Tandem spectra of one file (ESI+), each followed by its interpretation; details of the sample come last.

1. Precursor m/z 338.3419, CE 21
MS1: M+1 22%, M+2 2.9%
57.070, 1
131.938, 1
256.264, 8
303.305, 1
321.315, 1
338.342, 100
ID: Composition C22H44NO+; not identified further. Estimated probability 1.00. It comes off at 16.2 min.
Fragment ions: 338.342 precursor; 321.315 C22H41O+ (loss of NH3); 303.305 C22H39+ (loss of H2O + NH3); 256.264 C16H34NO+ (loss of C6H10); 57.070 C4H9+

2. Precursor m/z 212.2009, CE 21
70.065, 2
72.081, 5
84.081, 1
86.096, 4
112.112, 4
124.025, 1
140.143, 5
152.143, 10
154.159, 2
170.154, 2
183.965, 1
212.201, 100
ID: Composition C13H26NO+; not identified further. Estimated probability 0.99. It comes off at 16.3 min.
Fragment ions: 212.201 precursor; 170.154 C10H20NO+ (loss of C3H6); 154.159 C10H20N+ (loss of C3H6O); 152.143 C10H18N+ (loss of C3H8O); 140.143 C9H18N+ (loss of C4H8O); 112.112 C7H14N+; 86.096 C5H12N+; 84.081 C5H10N+; 72.081 C4H10N+; 70.065 C4H8N+

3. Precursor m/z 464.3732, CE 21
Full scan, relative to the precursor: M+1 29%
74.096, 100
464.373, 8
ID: Best ion formula, uncertain: C28H50NO4+. Estimated probability 0.78. It comes off at 16.2 min.
Fragment ions: 464.373 precursor; 74.096 C4H12N+

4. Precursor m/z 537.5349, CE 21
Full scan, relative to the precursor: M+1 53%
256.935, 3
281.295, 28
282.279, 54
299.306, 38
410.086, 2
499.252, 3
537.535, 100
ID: Composition C34H69N2O2+; not identified further. Class: Fatty Acyls. Estimated probability 1.00. It comes off at 16.3 min.
Fragment ions: 537.535 precursor; 299.306 C18H39N2O+; 282.279 C18H36NO+; 281.295 C18H37N2+

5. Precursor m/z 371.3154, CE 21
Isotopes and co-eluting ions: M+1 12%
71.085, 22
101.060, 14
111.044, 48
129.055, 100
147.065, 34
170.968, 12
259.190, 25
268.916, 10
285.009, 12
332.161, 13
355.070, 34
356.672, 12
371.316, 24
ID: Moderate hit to Di(2-ethylhexyl) adipate, CCCCC(CC)COC(=O)CCCCC(=O)OCC(CC)CCCC; C22H42O4 as [M+H]+. The formula is firmer than the structure. Class: Fatty Acyls. It comes off at 16.3 min.
Fragment ions: 371.316 precursor; 259.190 C14H27O4+; 147.065 C6H11O4+; 129.055 C6H9O3+; 111.044 C6H7O2+; 101.060 C5H9O2+; 71.085 C5H11+

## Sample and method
Source: Homo sapiens; human cytomegalovirus
Instrument: Thermo Orbitrap Exploris 240
Study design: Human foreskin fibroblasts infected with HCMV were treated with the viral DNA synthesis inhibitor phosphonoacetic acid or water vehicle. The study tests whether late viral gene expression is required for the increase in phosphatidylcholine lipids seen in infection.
Run details: time: 72 hours post infection; material: cultured primary fibroblast cells; method: positive mode, reversed phase C18; treatment: HCMV infection with vehicle (water); strain: primary human foreskin fibroblasts (HFF)
Title: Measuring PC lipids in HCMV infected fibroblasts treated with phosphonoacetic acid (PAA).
